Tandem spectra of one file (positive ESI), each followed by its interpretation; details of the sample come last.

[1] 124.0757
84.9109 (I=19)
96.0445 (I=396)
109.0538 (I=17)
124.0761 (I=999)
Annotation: Likely formula C7H9NO ([M+H]+, ion C7H10NO+). RT = 1.9 min.
Peak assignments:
  96.0445 = C5H6NO+
  124.0761 = C7H10NO+ (precursor)
Structure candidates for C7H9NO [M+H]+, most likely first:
  0.33 2-ethoxypyridine, CCOc1ccccn1
  0.12 3-ethoxypyridine, CCOc1cccnc1
  0.55 not listed

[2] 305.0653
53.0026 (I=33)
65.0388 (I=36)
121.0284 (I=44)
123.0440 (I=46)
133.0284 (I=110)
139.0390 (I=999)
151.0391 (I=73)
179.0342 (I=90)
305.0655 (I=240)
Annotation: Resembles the [M+H]+ spectrum of teadenol A (C=C1C=C(C(=O)O)OC2Cc3c(O)cc(O)cc3OC12, m/z 277.0707); the precursor differs by +CO. That gives C15H12O7 ([M+H]+). The formula is firmer than the structure. RT = 6.1 min.
Peak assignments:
  65.0388 = C5H5+
  121.0284 = C7H5O2+
  123.0440 = C7H7O2+
  133.0284 = C8H5O2+
  139.0390 = C7H7O3+
  151.0391 = C8H7O3+
  179.0342 = C9H7O4+
  305.0655 = C15H13O7+ (precursor)

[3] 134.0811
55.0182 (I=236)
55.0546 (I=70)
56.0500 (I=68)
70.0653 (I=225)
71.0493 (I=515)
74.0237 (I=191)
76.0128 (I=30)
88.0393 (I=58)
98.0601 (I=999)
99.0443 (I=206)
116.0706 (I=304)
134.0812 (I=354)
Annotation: Likely formula C5H11NO3 ([M+H]+, ion C5H12NO3+). RT = 1.7 min.
Peak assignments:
  55.0182 = C3H3O+
  55.0546 = C4H7+
  56.0500 = C3H6N+
  70.0653 = C4H8N+
  71.0493 = C4H7O+
  74.0237 = C2H4NO2+
  88.0393 = C3H6NO2+
  98.0601 = C5H8NO+
  99.0443 = C5H7O2+
  116.0706 = C5H10NO2+
  134.0812 = C5H12NO3+ (precursor)
Structure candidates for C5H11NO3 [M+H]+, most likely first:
  0.09 5-amino-4-hydroxypentanoic acid, NCC(O)CCC(=O)O
  0.05 4-amino-5-hydroxypentanoic acid, NC(CO)CCC(=O)O
  0.86 not listed

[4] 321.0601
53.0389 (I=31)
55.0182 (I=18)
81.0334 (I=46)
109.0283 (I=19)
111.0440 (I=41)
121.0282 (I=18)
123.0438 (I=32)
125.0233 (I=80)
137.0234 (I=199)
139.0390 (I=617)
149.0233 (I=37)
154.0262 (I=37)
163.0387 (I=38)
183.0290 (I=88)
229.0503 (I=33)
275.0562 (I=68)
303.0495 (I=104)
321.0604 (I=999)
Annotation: The ion is C15H13O8+. RT = 6.0 min.
Peak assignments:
  53.0389 = C4H5+
  81.0334 = C5H5O+
  111.0440 = C6H7O2+
  123.0438 = C7H7O2+
  125.0233 = C6H5O3+
  137.0234 = C7H5O3+
  139.0390 = C7H7O3+
  149.0233 = C8H5O3+
  163.0387 = C9H7O3+
  183.0290 = C8H7O5+
  229.0503 = C13H9O4+
  303.0495 = C15H11O7+
  321.0604 = C15H13O8+ (precursor)

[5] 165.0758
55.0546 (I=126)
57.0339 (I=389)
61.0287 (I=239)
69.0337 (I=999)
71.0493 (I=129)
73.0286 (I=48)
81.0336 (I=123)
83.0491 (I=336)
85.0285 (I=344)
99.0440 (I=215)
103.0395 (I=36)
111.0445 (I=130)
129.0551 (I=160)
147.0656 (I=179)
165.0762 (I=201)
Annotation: The ion is C6H13O5+. Likely class: Organooxygen compounds. RT = 1.8 min.
Peak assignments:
  55.0546 = C4H7+
  57.0339 = C3H5O+
  61.0287 = C2H5O2+
  69.0337 = C4H5O+
  71.0493 = C4H7O+
  73.0286 = C3H5O2+
  81.0336 = C5H5O+
  83.0491 = C5H7O+
  85.0285 = C4H5O2+
  99.0440 = C5H7O2+
  111.0445 = C6H7O2+
  129.0551 = C6H9O3+
  147.0656 = C6H11O4+
  165.0762 = C6H13O5+ (precursor)

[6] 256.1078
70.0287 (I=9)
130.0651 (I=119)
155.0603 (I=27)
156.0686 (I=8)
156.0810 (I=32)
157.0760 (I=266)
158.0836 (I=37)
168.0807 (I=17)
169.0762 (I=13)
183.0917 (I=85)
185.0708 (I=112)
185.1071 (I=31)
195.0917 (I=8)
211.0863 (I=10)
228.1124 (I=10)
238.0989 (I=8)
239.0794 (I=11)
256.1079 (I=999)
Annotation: The ion is C14H14N3O2+. RT = 16.7 min.
Peak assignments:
  130.0651 = C9H8N+
  155.0603 = C10H7N2+
  156.0810 = C11H10N+
  157.0760 = C10H9N2+
  158.0836 = C10H10N2+•
  168.0807 = C12H10N+
  169.0762 = C11H9N2+
  183.0917 = C12H11N2+
  185.0708 = C11H9N2O+
  185.1071 = C12H13N2+
  256.1079 = C14H14N3O2+ (precursor)

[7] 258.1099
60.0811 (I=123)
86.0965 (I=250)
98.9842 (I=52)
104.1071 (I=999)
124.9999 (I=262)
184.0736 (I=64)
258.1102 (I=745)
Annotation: Level 2: Glycero-3-phosphocholine | C8H20NO6P | [M+H]+ | C[N+](C)(C)CCOP(=O)([O-])OCC(O)CO Isomers are not excluded. RT = 1.7 min.
Peak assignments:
  60.0811 = C3H10N+
  86.0965 = C5H12N+
  98.9842 = H4O4P+
  104.1071 = C5H14NO+
  124.9999 = C2H6O4P+
  184.0736 = C5H15NO4P+
  258.1102 = C8H21NO6P+ (precursor)

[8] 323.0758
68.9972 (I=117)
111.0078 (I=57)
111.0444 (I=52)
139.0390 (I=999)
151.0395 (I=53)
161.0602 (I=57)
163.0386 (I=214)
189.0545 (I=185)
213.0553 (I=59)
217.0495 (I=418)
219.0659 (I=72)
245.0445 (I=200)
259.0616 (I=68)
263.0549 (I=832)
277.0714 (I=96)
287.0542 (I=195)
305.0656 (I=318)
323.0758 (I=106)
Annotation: Likely formula C15H14O8 ([M+H]+, ion C15H15O8+). RT = 6.4 min.
Peak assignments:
  68.9972 = C3HO2+
  111.0078 = C5H3O3+
  111.0444 = C6H7O2+
  139.0390 = C7H7O3+
  151.0395 = C8H7O3+
  161.0602 = C10H9O2+
  163.0386 = C9H7O3+
  189.0545 = C11H9O3+
  213.0553 = C13H9O3+
  217.0495 = C12H9O4+
  219.0659 = C12H11O4+
  245.0445 = C13H9O5+
  263.0549 = C13H11O6+
  277.0714 = C14H13O6+
  287.0542 = C15H11O6+
  305.0656 = C15H13O7+
  323.0758 = C15H15O8+ (precursor)
Structure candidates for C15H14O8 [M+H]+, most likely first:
  0.21 O=C(O)CC1OC(=O)C=C1C1Oc2cc(O)cc(O)c2CC1O
  0.10 O=C(O)CC12OC(=O)CC1OC1Cc3c(O)cc(O)cc3OC12
  0.04 O=C1C=C(C2Oc3cc(O)cc(O)c3CC2O)CC(C(=O)O)O1
  0.65 not listed

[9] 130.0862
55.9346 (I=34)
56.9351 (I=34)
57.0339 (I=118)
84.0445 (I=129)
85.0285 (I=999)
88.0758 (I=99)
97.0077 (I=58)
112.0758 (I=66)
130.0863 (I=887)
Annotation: The ion is C6H12NO2+. RT = 5.0 min.
Peak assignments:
  57.0339 = C3H5O+
  84.0445 = C4H6NO+
  85.0285 = C4H5O2+
  88.0758 = C4H10NO+
  112.0758 = C6H10NO+
  130.0863 = C6H12NO2+ (precursor)
Structure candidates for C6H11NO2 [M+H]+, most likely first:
  0.15 N-ethyl-4-hydroxybut-2-enamide, CCNC(=O)C=CCO
  0.85 not listed

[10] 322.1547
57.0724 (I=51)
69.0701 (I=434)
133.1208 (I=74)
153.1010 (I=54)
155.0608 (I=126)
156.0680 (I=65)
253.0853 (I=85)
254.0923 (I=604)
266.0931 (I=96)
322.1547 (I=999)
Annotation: The ion is C19H20N3O2+. RT = 18.0 min.
Peak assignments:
  69.0701 = C5H9+
  155.0608 = C10H7N2+
  156.0680 = C10H8N2+•
  253.0853 = C14H11N3O2+•
  254.0923 = C14H12N3O2+
  266.0931 = C15H12N3O2+
  322.1547 = C19H20N3O2+ (precursor)

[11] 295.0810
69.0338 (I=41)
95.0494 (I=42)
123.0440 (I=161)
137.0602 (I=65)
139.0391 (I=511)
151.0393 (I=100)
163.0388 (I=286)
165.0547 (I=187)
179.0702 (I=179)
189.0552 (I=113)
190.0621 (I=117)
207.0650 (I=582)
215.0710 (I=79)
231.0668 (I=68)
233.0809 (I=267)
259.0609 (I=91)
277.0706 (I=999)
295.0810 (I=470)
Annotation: Likely formula C14H14O7 ([M+H]+, ion C14H15O7+). RT = 7.2 min.
Peak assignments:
  69.0338 = C4H5O+
  95.0494 = C6H7O+
  123.0440 = C7H7O2+
  137.0602 = C8H9O2+
  139.0391 = C7H7O3+
  151.0393 = C8H7O3+
  163.0388 = C9H7O3+
  165.0547 = C9H9O3+
  179.0702 = C10H11O3+
  189.0552 = C11H9O3+
  190.0621 = C11H10O3+•
  207.0650 = C11H11O4+
  215.0710 = C13H11O3+
  233.0809 = C13H13O4+
  259.0609 = C14H11O5+
  277.0706 = C14H13O6+
  295.0810 = C14H15O7+ (precursor)

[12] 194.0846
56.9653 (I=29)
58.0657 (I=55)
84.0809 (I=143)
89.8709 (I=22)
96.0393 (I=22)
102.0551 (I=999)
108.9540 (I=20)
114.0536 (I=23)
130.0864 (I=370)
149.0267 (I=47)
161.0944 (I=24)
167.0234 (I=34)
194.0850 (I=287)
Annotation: Likely formula C7H15NO3S ([M+H]+, ion C7H16NO3S+). RT = 1.8 min.
Peak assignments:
  58.0657 = C3H8N+
  84.0809 = C5H10N+
  102.0551 = C4H8NO2+
  130.0864 = C6H12NO2+
  149.0267 = C5H9O3S+
  194.0850 = C7H16NO3S+ (precursor)
Structure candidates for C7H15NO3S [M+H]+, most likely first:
  0.19 CCNC(CCS(C)=O)C(=O)O (in silico)
  0.81 not listed

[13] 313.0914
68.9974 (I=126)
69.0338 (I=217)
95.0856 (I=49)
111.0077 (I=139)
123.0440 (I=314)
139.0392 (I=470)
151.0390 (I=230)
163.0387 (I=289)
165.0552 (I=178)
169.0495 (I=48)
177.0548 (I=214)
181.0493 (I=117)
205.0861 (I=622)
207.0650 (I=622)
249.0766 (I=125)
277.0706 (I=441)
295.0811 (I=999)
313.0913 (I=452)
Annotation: The ion is C14H17O8+. RT = 5.8 min.
Peak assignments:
  68.9974 = C3HO2+
  69.0338 = C4H5O+
  95.0856 = C7H11+
  111.0077 = C5H3O3+
  123.0440 = C7H7O2+
  139.0392 = C7H7O3+
  151.0390 = C8H7O3+
  163.0387 = C9H7O3+
  165.0552 = C9H9O3+
  169.0495 = C8H9O4+
  177.0548 = C10H9O3+
  181.0493 = C9H9O4+
  205.0861 = C12H13O3+
  207.0650 = C11H11O4+
  249.0766 = C13H13O5+
  277.0706 = C14H13O6+
  295.0811 = C14H15O7+
  313.0913 = C14H17O8+ (precursor)

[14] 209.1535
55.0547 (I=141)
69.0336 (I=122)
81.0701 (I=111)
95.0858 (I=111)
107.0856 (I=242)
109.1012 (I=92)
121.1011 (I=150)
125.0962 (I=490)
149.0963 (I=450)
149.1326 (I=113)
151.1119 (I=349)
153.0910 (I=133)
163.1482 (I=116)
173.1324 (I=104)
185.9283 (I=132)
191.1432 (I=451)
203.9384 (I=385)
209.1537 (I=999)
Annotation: The ion is C13H21O2+. RT = 11.1 min.
Peak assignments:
  55.0547 = C4H7+
  69.0336 = C4H5O+
  81.0701 = C6H9+
  95.0858 = C7H11+
  107.0856 = C8H11+
  109.1012 = C8H13+
  121.1011 = C9H13+
  125.0962 = C8H13O+
  149.0963 = C10H13O+
  149.1326 = C11H17+
  151.1119 = C10H15O+
  153.0910 = C9H13O2+
  163.1482 = C12H19+
  173.1324 = C13H17+
  191.1432 = C13H19O+
  209.1537 = C13H21O2+ (precursor)

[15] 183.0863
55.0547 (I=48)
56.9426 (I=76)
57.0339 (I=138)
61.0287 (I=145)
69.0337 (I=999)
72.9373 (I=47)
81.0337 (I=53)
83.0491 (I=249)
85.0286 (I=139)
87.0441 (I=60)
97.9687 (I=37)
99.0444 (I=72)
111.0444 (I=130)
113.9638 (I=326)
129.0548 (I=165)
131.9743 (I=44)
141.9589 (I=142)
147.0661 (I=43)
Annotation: [M+H]+ of C6H14O6. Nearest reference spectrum Mannitol, OCC(O)C(O)C(O)C(O)CO; the fit is partial, so an isomer is as likely. RT = 1.8 min.
Peak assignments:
  57.0339 = C3H5O+
  61.0287 = C2H5O2+
  69.0337 = C4H5O+
  83.0491 = C5H7O+
  85.0286 = C4H5O2+
  87.0441 = C4H7O2+
  99.0444 = C5H7O2+
  111.0444 = C6H7O2+
  129.0548 = C6H9O3+
  147.0661 = C6H11O4+

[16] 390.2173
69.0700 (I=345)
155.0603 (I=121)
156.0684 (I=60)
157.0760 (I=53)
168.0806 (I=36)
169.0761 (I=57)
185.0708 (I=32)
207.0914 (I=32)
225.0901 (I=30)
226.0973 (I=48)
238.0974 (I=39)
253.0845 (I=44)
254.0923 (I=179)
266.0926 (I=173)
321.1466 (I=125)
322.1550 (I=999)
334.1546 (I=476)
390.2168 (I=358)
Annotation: Likely formula C24H27N3O2 ([M+H]+, ion C24H28N3O2+). RT = 18.0 min.
Peak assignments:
  69.0700 = C5H9+
  155.0603 = C10H7N2+
  157.0760 = C10H9N2+
  169.0761 = C11H9N2+
  226.0973 = C13H12N3O+
  254.0923 = C14H12N3O2+
  266.0926 = C15H12N3O2+
  321.1466 = C19H19N3O2+•
  322.1550 = C19H20N3O2+
  334.1546 = C20H20N3O2+
  390.2168 = C24H28N3O2+ (precursor)
Structure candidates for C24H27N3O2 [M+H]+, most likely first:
  0.11 C=CC(C)(C)c1[nH]c2c(CC=C(C)C)cccc2c1C=c1nc(O)c(=C)[nH]c1=O
  0.05 C=CC(C)(C)c1[nH]c2ccc(CC=C(C)C)cc2c1C=c1nc(O)c(=C)[nH]c1=O
  0.84 not listed

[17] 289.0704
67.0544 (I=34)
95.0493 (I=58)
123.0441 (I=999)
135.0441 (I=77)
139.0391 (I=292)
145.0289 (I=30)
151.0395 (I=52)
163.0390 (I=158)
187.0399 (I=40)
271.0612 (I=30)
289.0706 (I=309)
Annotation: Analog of 3`,4,4`,5,7-Pentahydroxyflavan (Oc1cc(O)c2c(c1)OC(c1ccc(O)c(O)c1)CC2O); mass difference -2.0157, -H2. That gives C15H12O6 ([M+H]+). Probably two fewer hydrogens (one more ring or double bond); the site is not known. The scaffold is a hypothesis. RT = 7.8 min.
Peak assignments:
  67.0544 = C5H7+
  95.0493 = C6H7O+
  123.0441 = C7H7O2+
  135.0441 = C8H7O2+
  139.0391 = C7H7O3+
  145.0289 = C9H5O2+
  151.0395 = C8H7O3+
  163.0390 = C9H7O3+
  187.0399 = C11H7O3+
  289.0706 = C15H13O6+ (precursor)

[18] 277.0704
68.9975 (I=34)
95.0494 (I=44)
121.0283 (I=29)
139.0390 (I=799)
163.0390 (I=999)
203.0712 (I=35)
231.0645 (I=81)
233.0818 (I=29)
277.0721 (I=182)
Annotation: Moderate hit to teadenol A, C=C1C=C(C(=O)O)OC2Cc3c(O)cc(O)cc3OC12; C14H12O6 as [M+H]+. The formula is firmer than the structure. RT = 8.5 min.
Peak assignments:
  68.9975 = C3HO2+
  95.0494 = C6H7O+
  139.0390 = C7H7O3+
  163.0390 = C9H7O3+
  203.0712 = C12H11O3+
  231.0645 = C13H11O4+
  277.0721 = C14H13O6+ (precursor)

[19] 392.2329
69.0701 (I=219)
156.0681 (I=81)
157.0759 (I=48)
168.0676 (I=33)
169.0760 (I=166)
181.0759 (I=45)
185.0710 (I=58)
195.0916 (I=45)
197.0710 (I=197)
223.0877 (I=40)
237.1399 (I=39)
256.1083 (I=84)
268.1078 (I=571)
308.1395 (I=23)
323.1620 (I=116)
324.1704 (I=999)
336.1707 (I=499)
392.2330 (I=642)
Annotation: Likely formula C24H29N3O2 ([M+H]+, ion C24H30N3O2+). RT = 18.1 min.
Peak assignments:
  69.0701 = C5H9+
  157.0759 = C10H9N2+
  169.0760 = C11H9N2+
  181.0759 = C12H9N2+
  185.0710 = C11H9N2O+
  195.0916 = C13H11N2+
  197.0710 = C12H9N2O+
  256.1083 = C14H14N3O2+
  268.1078 = C15H14N3O2+
  323.1620 = C19H21N3O2+•
  324.1704 = C19H22N3O2+
  336.1707 = C20H22N3O2+
  392.2330 = C24H30N3O2+ (precursor)
Structure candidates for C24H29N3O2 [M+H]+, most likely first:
  0.20 isoechinulin A, C=CC(C)(C)c1[nH]c2ccc(CC=C(C)C)cc2c1C=C1NC(=O)C(C)NC1=O
  0.14 Neoechinulin D, C=CC(C)(C)c1[nH]c2cc(CC=C(C)C)ccc2c1C=C1N=C(O)C(C)N=C1O
  0.03 variecolorin G, C=CC(C)(C)c1[nH]c2c(CC=C(C)C)cccc2c1C=C1N=C(O)C(C)N=C1O
  0.63 not listed

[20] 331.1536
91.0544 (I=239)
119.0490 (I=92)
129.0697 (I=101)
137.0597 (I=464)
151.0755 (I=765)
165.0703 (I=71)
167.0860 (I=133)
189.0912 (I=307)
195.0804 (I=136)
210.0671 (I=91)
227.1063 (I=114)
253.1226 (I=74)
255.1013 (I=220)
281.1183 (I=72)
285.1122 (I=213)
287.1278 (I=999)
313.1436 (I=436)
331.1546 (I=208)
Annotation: The ion is C19H23O5+. RT = 15.8 min.
Peak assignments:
  91.0544 = C7H7+
  119.0490 = C8H7O+
  129.0697 = C10H9+
  137.0597 = C8H9O2+
  151.0755 = C9H11O2+
  165.0703 = C13H9+
  167.0860 = C13H11+
  189.0912 = C12H13O2+
  195.0804 = C14H11O+
  227.1063 = C15H15O2+
  253.1226 = C17H17O2+
  255.1013 = C16H15O3+
  281.1183 = C18H17O3+
  285.1122 = C17H17O4+
  287.1278 = C17H19O4+
  313.1436 = C19H21O4+
  331.1546 = C19H23O5+ (precursor)

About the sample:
Run type: pooled QC
Project: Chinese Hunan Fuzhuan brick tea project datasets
